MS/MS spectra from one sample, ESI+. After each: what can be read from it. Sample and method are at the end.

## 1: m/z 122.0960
m/z=122.0956 | rel_int=100 | ion=C8H12N+ precursor
m/z=106.0644 | rel_int=44 | ion=C7H8N+ (loss of CH4)
m/z=107.0719 | rel_int=20
m/z=120.0811 | rel_int=16
m/z=79.0543 | rel_int=15 | ion=C6H7+ (loss of C2H5N)
m/z=105.0437 | rel_int=8
m/z=92.0519 | rel_int=6
m/z=80.0498 | rel_int=5 | ion=C5H6N+ (loss of C3H6)
m/z=118.0681 | rel_int=4
m/z=105.0702 | rel_int=4 | ion=C8H9+ (loss of NH3)
m/z=95.0454 | rel_int=4
m/z=108.0565 | rel_int=4
Interpretation: Ion formula C8H12N+; adduct and structure open. tR 6.2 min.

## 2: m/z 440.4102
m/z=340.3217 | rel_int=100 | ion=C21H42NO2+ (loss of C6H12O)
m/z=283.2640 | rel_int=70 | ion=C18H35O2+ (loss of C9H19NO)
m/z=440.4091 | rel_int=43 | ion=C27H54NO3+ precursor
m/z=341.3238 | rel_int=18
m/z=300.2924 | rel_int=16
m/z=284.2671 | rel_int=15
m/z=102.0907 | rel_int=11 | ion=C5H12NO+
m/z=123.1169 | rel_int=5 | ion=C9H15+
m/z=139.0752 | rel_int=4 | ion=C8H11O2+
m/z=123.0405 | rel_int=4
m/z=135.0789 | rel_int=4
m/z=301.2921 | rel_int=4
m/z=85.0643 | rel_int=3
m/z=342.3320 | rel_int=3
m/z=237.1085 | rel_int=3
m/z=95.0844 | rel_int=3
m/z=209.0787 | rel_int=3
m/z=123.0779 | rel_int=3
m/z=137.0940 | rel_int=2
m/z=165.0878 | rel_int=2
m/z=128.1075 | rel_int=2
m/z=121.1021 | rel_int=2
Interpretation: C27H54NO3+; most likely C27H53NO3 as [M+H]+. No structure assigned. tR 5.2 min.
Ranked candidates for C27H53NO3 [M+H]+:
  CCCCCCCCCCCCCCCC(=O)OCCN1C(C)(C)CC(O)CC1(C)C (in silico) 20%
  other 80%

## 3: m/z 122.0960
m/z=122.0960 | rel_int=100 | ion=C8H12N+ precursor
m/z=106.0650 | rel_int=24 | ion=C7H8N+ (loss of CH4)
m/z=107.0727 | rel_int=18
m/z=79.0551 | rel_int=15 | ion=C6H7+ (loss of C2H5N)
m/z=120.0807 | rel_int=12
m/z=105.0442 | rel_int=9
m/z=81.0680 | rel_int=4
m/z=92.0489 | rel_int=4 | ion=C6H6N+ (loss of C2H6)
m/z=80.0498 | rel_int=4 | ion=C5H6N+ (loss of C3H6)
m/z=77.0383 | rel_int=4 | ion=C6H5+ (loss of C2H7N)
m/z=108.0764 | rel_int=3
m/z=95.0478 | rel_int=2
m/z=65.0407 | rel_int=2
m/z=66.0470 | rel_int=2
m/z=78.0394 | rel_int=2
Interpretation: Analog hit: 3,5-Dimethylpyridine | Cc1cncc(C)c1 | [M+H]+ | delta +14.0157 | +CH2. So [M+H]+ of C8H11N. Suggests one more CH2 (methylated form or homolog). The link is tentative. tR 8.9 min.

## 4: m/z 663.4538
m/z=495.2662 | rel_int=100 | ion=C30H40O4P+ (loss of C12H24)
m/z=551.3294 | rel_int=67 | ion=C34H48O4P+ (loss of C8H16)
m/z=607.3890 | rel_int=31 | ion=C38H56O4P+ (loss of C4H8)
m/z=439.2034 | rel_int=30 | ion=C26H32O4P+
m/z=496.2695 | rel_int=27
m/z=552.3320 | rel_int=25
m/z=608.3947 | rel_int=15
m/z=663.4591 | rel_int=15 | ion=C42H64O4P+ precursor
m/z=383.1421 | rel_int=8 | ion=C22H24O4P+
m/z=440.2063 | rel_int=7
m/z=553.3393 | rel_int=4 | ion=C34H50O4P+ (loss of C8H14)
m/z=329.1574 | rel_int=4
m/z=497.2712 | rel_int=3
m/z=237.1128 | rel_int=2
m/z=384.1411 | rel_int=2
m/z=609.4004 | rel_int=2
Interpretation: Neutral formula C42H63O4P ([M+H]+); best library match Tris(2,4-di-tert-butylphenyl)phosphate, SMILES c1(C(C)(C)C)cc(C(C)(C)C)ccc1OP(=O)(Oc1ccc(C(C)(C)C)cc1C(C)(C)C)Oc1ccc(C(C)(C)C)cc1C(C)(C)C. tR 8.6 min.

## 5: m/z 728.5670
m/z=276.2686 | rel_int=100 | ion=C19H34N+
m/z=530.4950 | rel_int=23 | ion=C35H64NO2+ (loss of C6H14O7)
m/z=277.2723 | rel_int=21
m/z=272.2581 | rel_int=18 | ion=C16H34NO2+
m/z=259.2417 | rel_int=16 | ion=C19H31+
m/z=548.5037 | rel_int=15 | ion=C35H66NO3+ (loss of C6H12O6)
m/z=368.3167 | rel_int=13 | ion=C22H42NO3+
m/z=294.2810 | rel_int=10
m/z=531.4993 | rel_int=7
m/z=532.5063 | rel_int=7 | ion=C35H66NO2+ (loss of C6H12O7)
m/z=710.5568 | rel_int=6 | ion=C41H76NO8+ (loss of H2O)
m/z=123.0419 | rel_int=5
m/z=549.5107 | rel_int=5
m/z=209.0785 | rel_int=5
m/z=711.5627 | rel_int=4
m/z=338.3051 | rel_int=4
m/z=255.1198 | rel_int=4
m/z=310.2746 | rel_int=4
m/z=237.1110 | rel_int=3
m/z=350.3055 | rel_int=3
m/z=369.3195 | rel_int=3
m/z=137.0555 | rel_int=3
Interpretation: [M+H]+ of HexCer 35:2;O3, C41H77NO9. tR 7.2 min.

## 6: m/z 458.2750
m/z=230.1387 | rel_int=100 | ion=C11H20NO4+
m/z=173.0803 | rel_int=28 | ion=C8H13O4+
m/z=123.1163 | rel_int=16 | ion=C9H15+
m/z=458.2753 | rel_int=12 | ion=C23H40NO8+ precursor
m/z=129.0546 | rel_int=12 | ion=C6H9O3+
m/z=231.1415 | rel_int=10
m/z=101.0233 | rel_int=8 | ion=C4H5O3+
m/z=102.0907 | rel_int=6 | ion=C5H12NO+
m/z=99.0439 | rel_int=6 | ion=C5H7O2+
m/z=256.1540 | rel_int=5 | ion=C13H22NO4+
m/z=190.1072 | rel_int=4
m/z=81.0705 | rel_int=3
m/z=84.0810 | rel_int=3
m/z=174.0839 | rel_int=3
m/z=312.2178 | rel_int=2
Interpretation: C23H40NO8+; most likely C23H39NO8 as [M+H]+. No structure assigned. tR 3.4 min.
Ranked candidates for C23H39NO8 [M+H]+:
  CCOC(=O)CCC(=O)OCCN1C(C)(C)CC(OC(=O)CCC(=O)OCC)CC1(C)C (in silico) 22%
  other 78%

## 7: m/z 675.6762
m/z=338.3421 | rel_int=100 | ion=C22H44NO+
m/z=339.3453 | rel_int=26
m/z=321.3156 | rel_int=24 | ion=C22H41O+
m/z=303.3044 | rel_int=19 | ion=C22H39+
m/z=123.0405 | rel_int=10
m/z=149.1315 | rel_int=7 | ion=C11H17+
m/z=135.1167 | rel_int=7 | ion=C10H15+
m/z=139.1119 | rel_int=7 | ion=C9H15O+
m/z=109.1007 | rel_int=7 | ion=C8H13+
m/z=95.0853 | rel_int=7 | ion=C7H11+
m/z=322.3203 | rel_int=6
m/z=97.0999 | rel_int=6 | ion=C7H13+
m/z=114.0902 | rel_int=6 | ion=C6H12NO+
m/z=673.5019 | rel_int=5
m/z=329.1568 | rel_int=5
m/z=128.1066 | rel_int=5 | ion=C7H14NO+
m/z=255.1217 | rel_int=5
m/z=197.0783 | rel_int=5
m/z=142.1224 | rel_int=5 | ion=C8H16NO+
m/z=268.2656 | rel_int=5
m/z=163.1481 | rel_int=5 | ion=C12H19+
m/z=123.1166 | rel_int=5 | ion=C9H15+
Interpretation: Ion formula C44H87N2O2+; adduct and structure open. tR 6.8 min.

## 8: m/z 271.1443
m/z=214.0735 | rel_int=100
m/z=271.1438 | rel_int=26 | ion=C16H19N2O2+ precursor
m/z=215.0784 | rel_int=22
m/z=199.0487 | rel_int=10 | ion=C11H7N2O2+ (loss of C5H12)
m/z=159.0678 | rel_int=5
m/z=216.0797 | rel_int=3
m/z=200.0523 | rel_int=3
m/z=185.0712 | rel_int=2 | ion=C11H9N2O+ (loss of C5H10O)
Interpretation: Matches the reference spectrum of Quinolactacin A. Formula C16H18N2O2, ion [M+H]+, structure CCC(C)C1NC(=O)c2c1n(C)c1ccccc1c2=O. tR 3.1 min.

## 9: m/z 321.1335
m/z=207.0652 | rel_int=100 | ion=C11H11O4+ (*Cc1c(O)c2c(c(C)c1OC)COC2=O)
m/z=159.0439 | rel_int=32 | ion=C10H7O2+ (loss of C7H14O4)
m/z=177.0543 | rel_int=19 | ion=C10H9O3+ (loss of C7H12O3)
m/z=208.0688 | rel_int=10
m/z=195.0653 | rel_int=5 | ion=C10H11O4+ (*c1c(O)c2c(c(C)c1OC)COC2=O)
m/z=160.0473 | rel_int=4
m/z=275.1282 | rel_int=2 | ion=C16H19O4+ (loss of CH2O2)
m/z=285.1125 | rel_int=2 | ion=C17H17O4+ (loss of 2 H2O)
Interpretation: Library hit: mycophenolic acid; C17H20O6; [M+H]+; COc1c(C)c2c(c(O)c1CC=C(C)CCC(=O)O)C(=O)OC2. tR 4.0 min.

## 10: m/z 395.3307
m/z=211.1477 | rel_int=100 | ion=C16H19+ (loss of C12H24O)
m/z=157.1008 | rel_int=62 | ion=C12H13+
m/z=251.1799 | rel_int=62 | ion=C19H23+ (loss of C9H20O)
m/z=199.1465 | rel_int=49 | ion=C15H19+ (loss of C13H24O)
m/z=83.0855 | rel_int=44 | ion=C6H11+
m/z=213.1636 | rel_int=42 | ion=C16H21+ (loss of C12H22O)
m/z=223.1477 | rel_int=42 | ion=C17H19+ (loss of C11H24O)
m/z=253.1950 | rel_int=41 | ion=C19H25+ (loss of C9H18O)
m/z=197.1320 | rel_int=39 | ion=C15H17+ (loss of C13H26O)
m/z=69.0698 | rel_int=38 | ion=C5H9+
m/z=171.1156 | rel_int=37 | ion=C13H15+
m/z=377.3224 | rel_int=37 | ion=C28H41+ (loss of H2O)
m/z=225.1614 | rel_int=36 | ion=C17H21+ (loss of C11H22O)
m/z=159.1159 | rel_int=36 | ion=C12H15+
m/z=109.1007 | rel_int=33 | ion=C8H13+
m/z=121.1008 | rel_int=31 | ion=C9H13+
m/z=209.1345 | rel_int=30
m/z=212.1512 | rel_int=30
m/z=395.3332 | rel_int=30 | ion=C28H43O+ precursor
m/z=123.1161 | rel_int=29 | ion=C9H15+
m/z=143.0856 | rel_int=27 | ion=C11H11+
m/z=307.2412 | rel_int=25 | ion=C23H31+ (loss of C5H12O)
Interpretation: Ion formula C28H43O+; adduct and structure open. tR 5.9 min.
Ranked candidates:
  Cerevisterol, CC(C)C(C)C=CC(C)C1CCC2C3=CC(O)C4(O)CC(O)CCC4(C)C3CCC21C as [M+H-2H2O]+ 17%
  ergosta-5,7,22,24(28)-tetraen-3beta-ol, C=C(C=CC(C)C1CCC2C3=CC=C4CC(O)CCC4(C)C3CCC21C)C(C)C as [M+H]+ 14%
  2beta,3beta,12alpha-trihydroxyergosta-7,22-diene, CC(C)C(C)C=CC(C)C1CCC2C3=CCC4CC(O)C(O)CC4(C)C3CC(O)C21C as [M+H-2H2O]+ 6%
  other 63%

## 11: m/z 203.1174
m/z=144.0801 | rel_int=100 | ion=C10H10N+ (*CCc1c[nH]c2ccccc12)
m/z=143.0724 | rel_int=18
m/z=117.0697 | rel_int=12 | ion=C9H9+ (loss of C3H6N2O)
m/z=145.0824 | rel_int=9
m/z=155.0603 | rel_int=5 | ion=C10H7N2+ (loss of C2H8O)
m/z=115.0539 | rel_int=5 | ion=C9H7+ (loss of C3H8N2O)
m/z=91.0541 | rel_int=3 | ion=C7H7+ (loss of C5H8N2O)
Interpretation: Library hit: N-Acetyltryptamine; C12H14N2O; [M+H]+; CC(=O)NCCc1c[nH]c2ccccc12. tR 3.1 min.

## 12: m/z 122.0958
m/z=122.0957 | rel_int=100 | ion=C8H12N+ precursor
m/z=106.0642 | rel_int=28 | ion=C7H8N+ (loss of CH4)
m/z=107.0719 | rel_int=27
m/z=120.0798 | rel_int=15
m/z=79.0539 | rel_int=10 | ion=C6H7+ (loss of C2H5N)
m/z=105.0439 | rel_int=6
m/z=81.0701 | rel_int=5 | ion=C6H9+ (loss of C2H3N)
m/z=77.0379 | rel_int=4 | ion=C6H5+ (loss of C2H7N)
m/z=95.0485 | rel_int=4
m/z=95.0860 | rel_int=2 | ion=C7H11+ (loss of HCN)
m/z=95.0668 | rel_int=2
m/z=108.0787 | rel_int=2
m/z=104.0499 | rel_int=2
m/z=92.0533 | rel_int=1
Interpretation: Ion formula C8H12N+; adduct and structure open. tR 7.0 min.

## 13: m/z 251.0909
m/z=233.0803 | rel_int=100 | ion=C13H13O4+ (loss of H2O)
m/z=205.0878 | rel_int=15
m/z=191.0699 | rel_int=15 | ion=C11H11O3+ (loss of C2H4O2)
m/z=234.0859 | rel_int=9
m/z=204.0422 | rel_int=7
m/z=175.0363 | rel_int=5
m/z=135.0800 | rel_int=5 | ion=C9H11O+ (loss of C4H4O4)
m/z=205.0498 | rel_int=5 | ion=C11H9O4+ (loss of C2H6O)
m/z=251.0939 | rel_int=5
m/z=193.0858 | rel_int=5 | ion=C11H13O3+ (loss of C2H2O2)
m/z=119.0870 | rel_int=5
m/z=105.0695 | rel_int=4 | ion=C8H9+ (loss of C5H6O5)
m/z=149.0955 | rel_int=4 | ion=C10H13O+ (loss of C3H2O4)
m/z=111.0444 | rel_int=4 | ion=C6H7O2+ (loss of C7H8O3)
m/z=137.0958 | rel_int=4 | ion=C9H13O+ (loss of C4H2O4)
m/z=147.0778 | rel_int=4
m/z=107.0499 | rel_int=4
m/z=162.0680 | rel_int=4
m/z=123.0809 | rel_int=4
m/z=109.0638 | rel_int=4
m/z=169.0685 | rel_int=3
m/z=121.0595 | rel_int=3
Interpretation: [M+H]+ of C13H14O5: Citrinin, CC1=C2C(=COC(C)C2C)C(=O)C(C(=O)O)=C1O. Class: Benzopyrans. tR 3.9 min.
Ranked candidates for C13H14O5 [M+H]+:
  Citrinin, CC1=C2C(=COC(C)C2C)C(=O)C(C(=O)O)=C1O 96%
  other 4%

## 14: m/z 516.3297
m/z=516.3290 | rel_int=100 | ion=C28H47NNaO6+ precursor
m/z=456.3080 | rel_int=29 | ion=C26H43NNaO4+ (loss of C2H4O2)
m/z=248.1289 | rel_int=29 | ion=C14H18NO3+
m/z=202.1227 | rel_int=20 | ion=C13H16NO+
m/z=266.1381 | rel_int=19 | ion=C14H20NO4+
m/z=344.1828 | rel_int=17 | ion=C18H27NNaO4+ (loss of C10H20O2)
m/z=404.2013 | rel_int=16 | ion=C20H31NNaO6+ (loss of C8H16)
m/z=230.1181 | rel_int=7 | ion=C14H16NO2+
m/z=175.1109 | rel_int=7 | ion=C12H15O+
m/z=457.3112 | rel_int=7
m/z=123.0419 | rel_int=6
m/z=181.0830 | rel_int=6 | ion=C8H14NaO3+
m/z=405.2086 | rel_int=5
m/z=220.1352 | rel_int=5
m/z=267.1411 | rel_int=5
m/z=255.1202 | rel_int=5
m/z=249.1301 | rel_int=5
m/z=123.0805 | rel_int=5
m/z=237.1104 | rel_int=4
m/z=197.0803 | rel_int=4 | ion=C10H13O4+
m/z=261.1107 | rel_int=4
m/z=137.0560 | rel_int=4 | ion=C6H10NaO2+
Interpretation: C28H47NNaO6+; most likely C28H47NO6 as [M+Na]+. No structure assigned. tR 6.2 min.

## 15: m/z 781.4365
m/z=253.1951 | rel_int=100 | ion=C19H25+
m/z=763.4280 | rel_int=54 | ion=C41H63O13+ (loss of H2O)
m/z=205.0703 | rel_int=44 | ion=C8H13O6+
m/z=129.0542 | rel_int=28 | ion=C6H9O3+
m/z=254.1987 | rel_int=27
m/z=764.4294 | rel_int=26
m/z=781.4372 | rel_int=25 | ion=C41H65O14+ precursor
m/z=187.0601 | rel_int=20 | ion=C8H11O5+
m/z=621.3284 | rel_int=20 | ion=C33H49O11+ (loss of C8H16O3)
m/z=127.0377 | rel_int=17 | ion=C6H7O3+
m/z=157.1006 | rel_int=15 | ion=C12H13+
m/z=147.0647 | rel_int=15 | ion=C6H11O4+
m/z=395.2955 | rel_int=14 | ion=C27H39O2+
m/z=169.0499 | rel_int=14 | ion=C8H9O4+
m/z=85.0281 | rel_int=13 | ion=C4H5O2+
m/z=705.3845 | rel_int=12 | ion=C38H57O12+ (loss of C3H8O2)
m/z=237.0750 | rel_int=11 | ion=C12H13O5+
m/z=271.2054 | rel_int=11 | ion=C19H27O+
m/z=315.1087 | rel_int=10 | ion=C14H19O8+
m/z=147.1162 | rel_int=9 | ion=C11H15+
m/z=145.0492 | rel_int=9 | ion=C6H9O4+
m/z=255.2087 | rel_int=9 | ion=C19H27+
Interpretation: C41H65O14+; most likely C41H64O14 as [M+H]+. No structure assigned. tR 4.4 min.

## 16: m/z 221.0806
m/z=206.0572 | rel_int=100
m/z=221.0803 | rel_int=80 | ion=C12H13O4+ precursor
m/z=178.0617 | rel_int=30
m/z=177.0548 | rel_int=20 | ion=C10H9O3+ (loss of C2H4O)
m/z=207.0588 | rel_int=10
m/z=205.0507 | rel_int=8 | ion=C11H9O4+ (loss of CH4)
m/z=149.0588 | rel_int=6 | ion=C9H9O2+ (loss of C3H4O2)
m/z=188.0485 | rel_int=6
m/z=150.0671 | rel_int=5
m/z=179.0719 | rel_int=4
m/z=161.0592 | rel_int=4 | ion=C10H9O2+ (loss of C2H4O2)
m/z=136.0513 | rel_int=4
m/z=160.0484 | rel_int=3
m/z=132.0550 | rel_int=2
m/z=163.0378 | rel_int=2
Interpretation: C12H12O4, [M+H]+: Eugenitin or an isomer (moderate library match). COc1cc2oc(C)cc(=O)c2c(O)c1C. tR 4.4 min.

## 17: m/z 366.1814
m/z=167.0808 | rel_int=100 | ion=C8H11N2O2+ (loss of C13H13NO)
m/z=321.1594 | rel_int=92 | ion=C20H21N2O2+ (loss of CH3NO)
m/z=176.1066 | rel_int=90 | ion=C11H14NO+ (loss of C10H10N2O2)
m/z=235.1439 | rel_int=73 | ion=C13H19N2O2+ (loss of C8H5NO)
m/z=280.1079 | rel_int=37 | ion=C16H14N3O2+ (loss of C5H10O)
m/z=165.0652 | rel_int=34 | ion=C8H9N2O2+
m/z=310.1918 | rel_int=29 | ion=C19H24N3O+ (loss of C2O2)
m/z=179.1538 | rel_int=25 | ion=C11H19N2+ (loss of C10H5NO3)
m/z=132.0439 | rel_int=23 | ion=C8H6NO+
m/z=322.1628 | rel_int=20
m/z=207.1481 | rel_int=19 | ion=C12H19N2O+ (loss of C9H5NO2)
m/z=236.1464 | rel_int=16
m/z=188.1073 | rel_int=16 | ion=C12H14NO+ (loss of C9H10N2O2)
m/z=348.1716 | rel_int=15 | ion=C21H22N3O2+ (loss of H2O)
m/z=139.0859 | rel_int=15 | ion=C7H11N2O+
m/z=366.1820 | rel_int=14 | ion=C21H24N3O3+ precursor
m/z=138.1272 | rel_int=14 | ion=C9H16N+
m/z=303.1492 | rel_int=13 | ion=C20H19N2O+ (loss of CH5NO2)
m/z=252.1134 | rel_int=12 | ion=C15H14N3O+ (loss of C6H10O2)
m/z=338.1874 | rel_int=11 | ion=C20H24N3O2+ (loss of CO)
m/z=166.0719 | rel_int=10
m/z=146.0594 | rel_int=10 | ion=C9H8NO+
Interpretation: Brevianamide A, C21H23N3O3, [M+H]+, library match (level 2). SMILES CC1(C)C2CC34CCCN3C(=O)C2(CC12Nc1ccccc1C2=O)NC4=O. tR 3.5 min.

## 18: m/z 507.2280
m/z=238.1227 | rel_int=100 | ion=C16H16NO+ (*CC(Cc1ccccc1)NC(=O)c1ccccc1)
m/z=105.0332 | rel_int=46 | ion=C7H5O+ benzoyl
m/z=117.0691 | rel_int=20 | ion=C9H9+
m/z=239.1259 | rel_int=19
m/z=224.1064 | rel_int=14 | ion=C15H14NO+ (*C(Cc1ccccc1)NC(=O)c1ccccc1)
m/z=256.1344 | rel_int=9 | ion=C16H18NO2+
m/z=377.3209 | rel_int=8
m/z=122.0594 | rel_int=7 | ion=C7H8NO+ (*NC(=O)c1ccccc1)
m/z=134.0961 | rel_int=4 | ion=C9H12N+
m/z=106.0353 | rel_int=3
m/z=157.1018 | rel_int=3
m/z=159.1151 | rel_int=3
m/z=225.1115 | rel_int=3
m/z=240.1267 | rel_int=2
m/z=91.0539 | rel_int=2
m/z=257.1362 | rel_int=2
Interpretation: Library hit: Asperphenamate; C32H30N2O4; [M+H]+; O=C(NC(COC(=O)C(Cc1ccccc1)NC(=O)c1ccccc1)Cc1ccccc1)c1ccccc1. tR 5.0 min.

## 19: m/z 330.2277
m/z=312.2171 | rel_int=100 | ion=C17H30NO4+ (loss of H2O)
m/z=139.1116 | rel_int=85 | ion=C9H15O+ (loss of C8H17NO4)
m/z=104.1067 | rel_int=66 | ion=C5H14NO+
m/z=181.1218 | rel_int=58 | ion=C11H17O2+ (loss of C6H15NO3)
m/z=86.0961 | rel_int=45 | ion=C5H12N+
m/z=172.0969 | rel_int=43 | ion=C8H14NO3+ (loss of C9H18O2)
m/z=128.1068 | rel_int=37 | ion=C7H14NO+
m/z=97.1007 | rel_int=37 | ion=C7H13+
m/z=121.1006 | rel_int=33 | ion=C9H13+
m/z=294.2065 | rel_int=30 | ion=C17H28NO3+ (loss of 2 H2O)
m/z=111.1164 | rel_int=23 | ion=C8H15+
m/z=154.0861 | rel_int=22 | ion=C8H12NO2+ (loss of C9H20O3)
m/z=270.2069 | rel_int=21 | ion=C15H28NO3+ (loss of C2H4O2)
m/z=208.1337 | rel_int=21
m/z=266.2114 | rel_int=19 | ion=C16H28NO2+ (loss of CH2O2 + H2O)
m/z=137.1324 | rel_int=18 | ion=C10H17+ (loss of C7H15NO5)
m/z=313.2201 | rel_int=16
m/z=226.1443 | rel_int=16 | ion=C12H20NO3+ (loss of C5H12O2)
m/z=130.0860 | rel_int=15 | ion=C6H12NO2+
m/z=209.1170 | rel_int=15
m/z=95.0849 | rel_int=15 | ion=C7H11+
m/z=69.0698 | rel_int=15 | ion=C5H9+
Interpretation: C17H32NO5+; most likely C17H31NO5 as [M+H]+. No structure assigned. tR 3.5 min.

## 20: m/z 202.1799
m/z=102.0912 | rel_int=100 | ion=C5H12NO+ (loss of C6H12O)
m/z=202.1806 | rel_int=30 | ion=C11H24NO2+ precursor
m/z=85.0646 | rel_int=18 | ion=C5H9O+ (loss of C6H15NO)
m/z=84.0805 | rel_int=12 | ion=C5H10N+ (loss of C6H14O2)
m/z=124.0405 | rel_int=7
m/z=123.0799 | rel_int=6
m/z=81.0739 | rel_int=6
m/z=131.0009 | rel_int=4
m/z=62.0609 | rel_int=3
m/z=103.0923 | rel_int=3
m/z=86.0664 | rel_int=3
m/z=79.0539 | rel_int=3
m/z=123.1174 | rel_int=3 | ion=C9H15+ (loss of C2H9NO2)
m/z=159.0967 | rel_int=3
m/z=128.1077 | rel_int=2 | ion=C7H14NO+ (loss of C4H10O)
m/z=100.0746 | rel_int=2
m/z=124.1204 | rel_int=2
m/z=70.0686 | rel_int=2
m/z=101.0771 | rel_int=2
Interpretation: Tentative: 4-Hydroxy-1-(2-hydroxyethyl)-2,2,6,6-tetramethylpiperidine (C11H23NO2, [M+H]+), CC1(C)CC(O)CC(C)(C)N1CCO, or a close isomer. tR 0.2 min.

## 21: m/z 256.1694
m/z=167.0852 | rel_int=100 | ion=C13H11+ (loss of C4H11NO)
m/z=165.0696 | rel_int=21
m/z=152.0612 | rel_int=20
m/z=168.0880 | rel_int=11
m/z=166.0757 | rel_int=10
m/z=153.0647 | rel_int=3
Interpretation: Ion formula C17H22NO+; adduct and structure open. tR 3.4 min.

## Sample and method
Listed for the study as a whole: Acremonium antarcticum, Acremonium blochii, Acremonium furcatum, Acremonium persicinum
Mass spectrometer: impact HD
Preparation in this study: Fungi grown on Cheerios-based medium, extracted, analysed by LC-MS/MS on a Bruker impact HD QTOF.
Method: LC-MS/MS, Bruker impact HD
Medium: Cheerios-based medium
Title: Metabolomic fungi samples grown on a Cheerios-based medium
